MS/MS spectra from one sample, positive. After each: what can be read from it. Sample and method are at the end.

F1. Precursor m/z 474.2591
vs (over 50%) at m/z 120.966, 164.008 [C2H8NNaO4P+], 311.258 [C19H35O3+], 431.216 [C19H37NaO7P+ (loss of C2H5N)].
s (20 to 50%) at m/z 474.260 [C21H42NNaO7P+ (precursor)].
m (5 to 20%) at m/z 81.070 [C6H9+], 95.086 [C7H11+], 121.101 [C9H13+], 135.117 [C10H15+], 333.241 [C19H34NaO3+].
Call: Ion C21H42NNaO7P+, likely [M+Na]+ of C21H42NO7P; structure open. Class: Glycerophospholipids. (p = 0.99). RT = 4.5 min

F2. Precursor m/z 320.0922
vs (over 50%) at m/z 260.070 [C17H10NO2+ (loss of C2H4O2)], 277.074 [C17H11NO3+•], 292.097 [C18H14NO3+ (loss of CO)], 320.092 [C19H14NO4+ (precursor)].
s (20 to 50%) at m/z 306.076 [C18H12NO4+ (loss of CH2)].
m (5 to 20%) at m/z 167.107, 232.076 [C16H10NO+ (loss of C3H4O3)], 249.078 [C16H11NO2+•], 288.065 [C18H10NO3+ (loss of CH4O)], 302.083 [C19H12NO3+ (loss of H2O)].
Call: The ion is C19H14NO4+. (p = 1.00). RT = 3.4 min

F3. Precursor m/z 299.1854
vs (over 50%) at m/z 137.060 [C8H9O2+], 249.149 [C15H21O3+ (loss of CH6O2)], 267.159 [C15H23O4+ (loss of CH4O)].
m (5 to 20%) at m/z 107.086 [C8H11+], 111.044 [C6H7O2+], 175.148 [C13H19+], 185.133 [C14H17+], 203.143 [C14H19O+ (loss of C2H8O4)], 213.127 [C15H17O+ (loss of CH10O4)], 221.153 [C14H21O2+ (loss of C2H6O3)].
Call: Ion C16H27O5+, likely [M+H]+ of C16H26O5; structure open. (p = 0.97). RT = 4.2 min.
Chance of each structure for C16H26O5 [M+H]+: 9-(2-methoxy-3,4-dimethyl-5-oxofuran-2-yl)nonanoic acid, COC1(CCCCCCCCC(=O)O)OC(=O)C(C)=C1C (in silico) 0.13; not listed 0.87

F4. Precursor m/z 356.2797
vs (over 50%) at m/z 307.227 [C19H31O3+ (loss of CH7NO)].
s (20 to 50%) at m/z 165.127 [C11H17O+], 289.216 [C19H29O2+ (loss of CH9NO2)].
m (5 to 20%) at m/z 81.070 [C6H9+], 99.080 [C6H11O+], 181.159 [C12H21O+], 261.221 [C18H29O+ (loss of C2H9NO3)], 279.232 [C18H31O2+ (loss of C2H7NO2)].
w (up to 5%) at m/z 95.086 [C7H11+], 251.165.
Call: The ion is C20H38NO4+. (p = 1.00). RT = 4.9 min

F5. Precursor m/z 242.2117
vs (over 50%) at m/z 168.175 [C11H22N+ (loss of C3H6O2)].
s (20 to 50%) at m/z 242.211 [C14H28NO2+ (precursor)].
m (5 to 20%) at m/z 95.085 [C7H11+], 116.071 [C5H10NO2+].
w (up to 5%) at m/z 81.070 [C6H9+], 84.081, 98.060, 109.101, 137.133.
Call: Ion C14H28NO2+, likely [M+H]+ of C14H27NO2; structure open. (p = 0.91). RT = 3.5 min

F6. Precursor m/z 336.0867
vs (over 50%) at m/z 184.039 [C11H6NO2+], 248.071 [C16H10NO2+ (loss of C3H4O3)], 276.065 [C17H10NO3+ (loss of C2H4O2)].
s (20 to 50%) at m/z 156.044 [C10H6NO+], 174.055 [C10H8NO2+], 202.050 [C11H8NO3+].
m (5 to 20%) at m/z 220.076 [C15H10NO+], 249.078, 291.084, 336.087 [C19H14NO5+ (precursor)].
Call: The ion is C19H14NO5+. (p = 0.99). RT = 3.9 min

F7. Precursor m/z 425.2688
vs (over 50%) at m/z 109.101 [C8H13+].
m (5 to 20%) at m/z 81.070 [C6H9+], 90.977, 95.049 [C6H7O+], 105.070 [C8H9+], 119.086 [C9H11+], 135.081 [C9H11O+], 159.081 [C11H11O+], 227.143 [C16H19O+], 255.139 [C17H19O2+].
Call: The ion is C27H37O4+. Class: Prenol lipids. (p = 1.00). RT = 4.8 min

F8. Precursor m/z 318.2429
vs (over 50%) at m/z 110.060 [C6H8NO+], 272.237 [C19H30N+ (loss of CH2O2)].
s (20 to 50%) at m/z 300.232 [C20H30NO+ (loss of H2O)].
m (5 to 20%) at m/z 81.070 [C6H9+], 93.070 [C7H9+], 95.086 [C7H11+], 124.076 [C7H10NO+], 136.076 [C8H10NO+], 150.091 [C9H12NO+], 318.242 [C20H32NO2+ (precursor)].
Call: Ion C20H32NO2+, likely [M+H]+ of C20H31NO2; structure open. (p = 0.86). RT = 5.0 min

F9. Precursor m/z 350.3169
vs (over 50%) at m/z 332.306 [C21H38N3+ (loss of H2O)], 350.317 [C21H40N3O+ (precursor)].
m (5 to 20%) at m/z 81.070 [C6H9+], 95.085 [C7H11+], 109.101 [C8H13+], 163.148 [C12H19+].
w (up to 5%) at m/z 107.086, 135.117, 149.133 [C11H17+], 191.180 [C14H23+].
Call: Ion C21H40N3O+, likely [M+H]+ of C21H39N3O; structure open. (p = 0.89). RT = 4.2 min

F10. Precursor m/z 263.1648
vs (over 50%) at m/z 131.086 [C10H11+], 173.096 [C12H13O+ (loss of C4H10O2)], 191.107 [C12H15O2+ (loss of C4H8O)].
s (20 to 50%) at m/z 129.070 [C10H9+], 145.101 [C11H13+], 171.117 [C13H15+ (loss of C3H8O3)], 189.127 [C13H17O+ (loss of C3H6O2)].
m (5 to 20%) at m/z 91.054 [C7H7+], 185.133 [C14H17+ (loss of C2H6O3)], 245.154 [C16H21O2+ (loss of H2O)].
Call: The ion is C16H23O3+. (p = 1.00). RT = 3.5 min.
Chance of each structure for C16H24O4 [M+H-H2O]+: CCC(=O)C=CC1CCC(O)C1CC=CCCC(=O)O 0.10; not listed 0.90

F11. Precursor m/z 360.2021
vs (over 50%) at m/z 100.039 [C4H6NO2+], 146.045 [C5H8NO4+], 212.165 [C12H22NO2+].
s (20 to 50%) at m/z 128.034 [C5H6NO3+], 197.153 [C12H21O2+], 296.186 [C16H26NO4+ (loss of CH2O2 + H2O)].
m (5 to 20%) at m/z 118.050 [C4H8NO3+], 155.143 [C10H19O+], 164.055 [C5H10NO5+], 324.180 [C17H26NO5+ (loss of 2 H2O)].
Call: Ion C17H30NO7+, likely [M+H]+ of C17H29NO7; structure open. (p = 0.98). RT = 4.1 min

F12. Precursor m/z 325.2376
vs (over 50%) at m/z 81.070 [C6H9+], 93.070 [C7H9+], 95.086 [C7H11+], 107.085 [C8H11+], 109.101 [C8H13+], 121.101 [C9H13+], 135.117 [C10H15+], 215.179 [C16H23+], 233.190 [C16H25O+ (loss of C3H8O3)].
s (20 to 50%) at m/z 149.133 [C11H17+].
Call: The ion is C19H33O4+. (p = 1.00). RT = 4.3 min

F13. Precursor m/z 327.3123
vs (over 50%) at m/z 327.312 [C18H39N4O+ (precursor)].
s (20 to 50%) at m/z 268.264 [C17H34NO+ (loss of CH5N3)], 310.285 [C18H36N3O+ (loss of NH3)].
m (5 to 20%) at m/z 98.984, 114.103 [C5H12N3+], 267.279 [C17H35N2+ (loss of CH4N2O)].
w (up to 5%) at m/z 97.076 [C5H9N2+], 97.101, 115.087 [C5H11N2O+], 123.117.
Call: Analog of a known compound (CCCCCCCCCCCCCCCC(=O)NCCCCN=C(N)N); mass difference -42.0470, -C3H6. Likely C18H38N4O, observed as [M+H]+. Probably C3H6 fewer (shorter chain); the site is not known. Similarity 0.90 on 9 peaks. RT = 4.3 min

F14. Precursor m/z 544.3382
vs (over 50%) at m/z 146.982 [C2H5NaO4P+], 485.263 [C23H43NaO7P+ (loss of C3H9N)].
s (20 to 50%) at m/z 86.096 [C5H12N+], 339.289, 457.292, 544.344.
m (5 to 20%) at m/z 81.070 [C6H9+], 83.086 [C6H11+].
w (up to 5%) at m/z 95.085 [C7H11+], 121.101 [C9H13+].
Call: Ion C26H52NNaO7P+, likely [M+Na]+ of C26H52NO7P; structure open. Class: Glycerophospholipids. (p = 0.95). RT = 4.9 min

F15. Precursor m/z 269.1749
vs (over 50%) at m/z 191.143 [C13H19O+ (loss of C2H6O3)], 205.159 [C14H21O+ (loss of CH2O2 + H2O)], 251.164 [C15H23O3+ (loss of H2O)].
s (20 to 50%) at m/z 233.154 [C15H21O2+ (loss of 2 H2O)].
m (5 to 20%) at m/z 93.070 [C7H9+], 99.081 [C6H11O+], 131.086 [C10H11+], 149.096 [C10H13O+], 167.107 [C10H15O2+], 187.148 [C14H19+ (loss of CH6O4)].
Call: Ion C15H25O4+, likely [M+H]+ of C15H24O4; structure open. (p = 0.81). RT = 4.0 min

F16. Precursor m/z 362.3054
vs (over 50%) at m/z 362.306 [C23H40NO2+ (precursor)].
s (20 to 50%) at m/z 170.118 [C9H16NO2+].
m (5 to 20%) at m/z 95.086 [C7H11+], 107.086 [C8H11+], 109.101 [C8H13+], 114.055 [C5H8NO2+], 124.112 [C8H14N+], 149.133 [C11H17+], 163.148 [C12H19+], 191.179 [C14H23+].
Call: The ion is C23H40NO2+. (p = 0.99). RT = 4.8 min

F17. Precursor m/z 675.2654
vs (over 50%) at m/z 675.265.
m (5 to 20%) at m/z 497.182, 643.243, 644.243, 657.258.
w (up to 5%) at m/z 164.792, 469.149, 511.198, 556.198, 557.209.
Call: Not annotated. RT = 4.2 min

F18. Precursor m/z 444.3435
vs (over 50%) at m/z 115.087 [C5H11N2O+].
s (20 to 50%) at m/z 116.071 [C5H10NO2+], 133.097 [C5H13N2O2+], 444.343 [C23H46N3O5+ (precursor)].
m (5 to 20%) at m/z 127.086 [C6H11N2O+], 172.108 [C7H14N3O2+], 190.118 [C7H16N3O3+].
w (up to 5%) at m/z 173.093, 237.221 [C16H29O+], 426.332 [C23H44N3O4+ (loss of H2O)].
Call: Ion C23H46N3O5+, likely [M+H]+ of C23H45N3O5; structure open. Class: Carboxylic acids and derivatives. (p = 0.96). RT = 4.3 min.
Chance of each structure for C23H45N3O5 [M+H]+: CCCCCCCCCCCCCC(O)CC(=O)NCC(=O)NC(CCCN)C(=O)O (in silico) 0.21; not listed 0.79

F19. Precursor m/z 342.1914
vs (over 50%) at m/z 212.164 [C12H22NO2+].
s (20 to 50%) at m/z 197.154 [C12H21O2+], 296.186 [C16H26NO4+ (loss of CH2O2)].
m (5 to 20%) at m/z 85.028 [C4H5O2+], 100.039 [C4H6NO2+], 102.055 [C4H8NO2+], 250.180 [C15H24NO2+ (loss of C2H4O4)], 324.181 [C17H26NO5+ (loss of H2O)], 342.193 [C17H28NO6+ (precursor)].
w (up to 5%) at m/z 128.034 [C5H6NO3+].
Call: The ion is C17H28NO6+. (p = 0.98). RT = 4.1 min

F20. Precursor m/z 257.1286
vs (over 50%) at m/z 229.133 [C14H17N2O+ (loss of CO)], 257.128 [C15H17N2O2+ (precursor)].
s (20 to 50%) at m/z 228.089 [C13H12N2O2+•], 229.098 [C13H13N2O2+ (loss of C2H4)], 242.105 [C14H14N2O2+•].
m (5 to 20%) at m/z 140.068, 184.112 [C13H14N+ (loss of C2H3NO2)], 200.094 [C12H12N2O+•], 201.138 [C13H17N2+ (loss of C2O2)], 212.107 [C14H14NO+ (loss of CH3NO)].
Call: The ion is C15H17N2O2+. Possibly formed in the source. (p = 1.00). RT = 3.6 min

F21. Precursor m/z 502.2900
vs (over 50%) at m/z 459.248 [C21H41NaO7P+ (loss of C2H5N)].
s (20 to 50%) at m/z 339.290 [C21H39O3+], 441.238 [C21H39NaO6P+ (loss of C2H7NO)], 502.289 [C23H46NNaO7P+ (precursor)].
m (5 to 20%) at m/z 120.966, 195.002 [C3H9NaO6P+], 313.274.
w (up to 5%) at m/z 164.009 [C2H8NNaO4P+], 252.143, 379.283 [C21H40NaO4+].
Call: [M+Na]+ of LPE 18:1, C23H46NO7P; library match, given at the level the spectrum supports. The chain is known only by its carbons and double bonds. Class: lysophosphatidylethanolamine. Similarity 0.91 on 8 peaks. RT = 5.0 min

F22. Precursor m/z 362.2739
vs (over 50%) at m/z 298.274 [C18H36NO2+ (loss of CH4OS)].
s (20 to 50%) at m/z 228.232 [C14H30NO+], 238.253 [C16H32N+], 280.263 [C18H34NO+ (loss of CH6O2S)].
m (5 to 20%) at m/z 210.222 [C14H28N+], 344.262 [C19H38NO2S+ (loss of H2O)], 362.277.
w (up to 5%) at m/z 81.070 [C6H9+], 98.060 [C5H8NO+], 344.224.
Call: Ion C19H40NO3S+, likely [M+H]+ of C19H39NO3S; structure open. Class: Carboxylic acids and derivatives. (p = 0.98). RT = 4.5 min

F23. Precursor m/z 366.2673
vs (over 50%) at m/z 124.006 [C2H6NO3S+], 348.257 [C18H38NO3S+ (loss of H2O)].
s (20 to 50%) at m/z 366.267 [C18H40NO4S+ (precursor)].
m (5 to 20%) at m/z 81.070 [C6H9+], 83.086 [C6H11+], 95.086 [C7H11+], 105.996 [C2H4NO2S+], 109.101 [C8H13+], 123.117 [C9H15+], 266.284 [C18H36N+ (loss of H4O4S)].
Call: Ion C18H40NO4S+, likely [M+H]+ of C18H39NO4S; structure open. (p = 0.98). RT = 4.7 min.
Chance of each structure for C18H39NO4S [M+H]+: 2-amino-3-hydroxy-octadecane-1-sulfonate, CCCCCCCCCCCCCCCC(O)C(N)CS(=O)(=O)O 0.49; not listed 0.51

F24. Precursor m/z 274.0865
vs (over 50%) at m/z 274.086 [C18H12NO2+ (precursor)].
m (5 to 20%) at m/z 105.034 [C7H5O+], 218.096 [C16H12N+ (loss of C2O2)], 246.091 [C17H12NO+ (loss of CO)].
w (up to 5%) at m/z 88.076, 144.044 [C9H6NO+], 168.044 [C11H6NO+], 217.088 [C16H11N+•], 228.081 [C17H10N+ (loss of CH2O2)], 256.075 [C18H10NO+ (loss of H2O)].
Call: Ion C18H12NO2+, likely [M+H]+ of C18H11NO2; structure open. (p = 0.91). RT = 4.2 min.
Chance of each structure for C18H11NO2 [M+H]+: 2-(1H-indol-3-yl)naphthalene-1,4-dione, O=C1C=C(c2c[nH]c3ccccc23)C(=O)c2ccccc21 0.12; 1-phenyl-9H-carbazole-3,4-dione, O=C1C=C(c2ccccc2)c2[nH]c3ccccc3c2C1=O 0.06; Quinoline Yellow SS, O=C1c2ccccc2C(=O)C1c1ccc2ccccc2n1 0.05; O=C1C=C(c2ccccc2)C(=O)c2c1[nH]c1ccccc21 (in silico) 0.05; not listed 0.72

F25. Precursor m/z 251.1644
vs (over 50%) at m/z 191.143 [C13H19O+ (loss of C2H4O2)], 251.164 [C15H23O3+ (precursor)].
m (5 to 20%) at m/z 93.070 [C7H9+], 107.086 [C8H11+], 121.101 [C9H13+], 131.085 [C10H11+], 135.080 [C9H11O+], 205.158 [C14H21O+ (loss of CH2O2)], 233.153 [C15H21O2+ (loss of H2O)].
w (up to 5%) at m/z 121.065 [C8H9O+].
Call: The ion is C15H23O3+. (p = 1.00). RT = 4.0 min

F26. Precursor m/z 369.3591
vs (over 50%) at m/z 369.359 [C21H45N4O+ (precursor)].
s (20 to 50%) at m/z 310.310 [C20H40NO+ (loss of CH5N3)].
m (5 to 20%) at m/z 114.103 [C5H12N3+], 309.326 [C20H41N2+ (loss of CH4N2O)], 352.332 [C21H42N3O+ (loss of NH3)].
w (up to 5%) at m/z 95.085 [C7H11+], 97.076 [C5H9N2+], 115.086 [C5H11N2O+], 239.237 [C16H31O+], 327.338 [C20H43N2O+ (loss of CH2N2)].
Call: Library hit: C(CCCCCCC)CCCCCCCC(=O)NCCCCN=C(N)N; C21H44N4O; [M+H]+. Chain isomers are possible. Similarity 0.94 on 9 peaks. RT = 5.0 min

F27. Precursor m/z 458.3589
vs (over 50%) at m/z 115.087 [C5H11N2O+], 119.086 [C9H11+].
s (20 to 50%) at m/z 116.071 [C5H10NO2+], 133.097 [C5H13N2O2+], 458.358 [C24H48N3O5+ (precursor)].
m (5 to 20%) at m/z 107.086 [C8H11+], 127.086 [C6H11N2O+], 135.080 [C9H11O+], 172.108 [C7H14N3O2+].
w (up to 5%) at m/z 190.119 [C7H16N3O3+].
Call: Ion C24H48N3O5+, likely [M+H]+ of C24H47N3O5; structure open. Class: Carboxylic acids and derivatives. (p = 0.98). RT = 4.4 min.
Chance of each structure for C24H47N3O5 [M+H]+: CCCCCCCCCCCCCCC(O)CC(=O)NCC(=O)NC(CCCN)C(=O)O (in silico) 0.22; not listed 0.78

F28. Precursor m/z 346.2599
vs (over 50%) at m/z 81.070 [C6H9+], 195.138, 275.201 [C18H27O2+ (loss of H9NO3)].
s (20 to 50%) at m/z 93.070 [C7H9+], 95.086 [C7H11+], 107.086 [C8H11+], 133.101 [C10H13+], 149.133 [C11H17+], 159.117 [C12H15+], 213.148 [C12H21O3+].
Call: Ion C18H36NO5+, likely [M+NH4]+ of C18H32O5; structure open. Class: Fatty Acyls. (p = 0.97). RT = 3.5 min

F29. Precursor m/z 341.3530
vs (over 50%) at m/z 86.097 [C5H12N+], 341.353 [C21H45N2O+ (precursor)].
s (20 to 50%) at m/z 324.326 [C21H42NO+ (loss of NH3)].
m (5 to 20%) at m/z 103.123 [C5H15N2+].
w (up to 5%) at m/z 95.085, 109.101, 137.096, 157.122, 239.237, 256.263.
Call: Ion C21H45N2O+, likely [M+H]+ of C21H44N2O; structure open. Class: Fatty Acyls. (p = 0.98). RT = 4.9 min.
Chance of each structure for C21H44N2O [M+H]+: N-(5-aminopentyl)hexadecanamide, CCCCCCCCCCCCCCCC(=O)NCCCCCN (in silico) 0.11; not listed 0.89

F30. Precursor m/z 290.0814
vs (over 50%) at m/z 290.081 [C18H12NO3+ (precursor)].
m (5 to 20%) at m/z 168.044 [C11H6NO+], 234.091 [C16H12NO+ (loss of C2O2)], 262.086 [C17H12NO2+ (loss of CO)], 272.071 [C18H10NO2+ (loss of H2O)].
w (up to 5%) at m/z 121.028 [C7H5O2+], 206.096 [C15H12N+ (loss of C3O3)], 233.083 [C16H11NO+•], 242.248, 244.076 [C17H10NO+ (loss of CH2O2)].
Call: Ion C18H12NO3+, likely [M+H]+ of C18H11NO3; structure open. (p = 0.95). RT = 4.1 min

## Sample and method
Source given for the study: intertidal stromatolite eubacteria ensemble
Mass spectrometer: Q Exactive
Preparation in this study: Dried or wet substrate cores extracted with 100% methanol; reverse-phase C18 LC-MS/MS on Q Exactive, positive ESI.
Extract: methanol (100%)
Method: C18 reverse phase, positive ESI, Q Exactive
Setting: Lower of pool
Time: day 2
Core depth: middle
Material: stromatolite substrate core
Dataset: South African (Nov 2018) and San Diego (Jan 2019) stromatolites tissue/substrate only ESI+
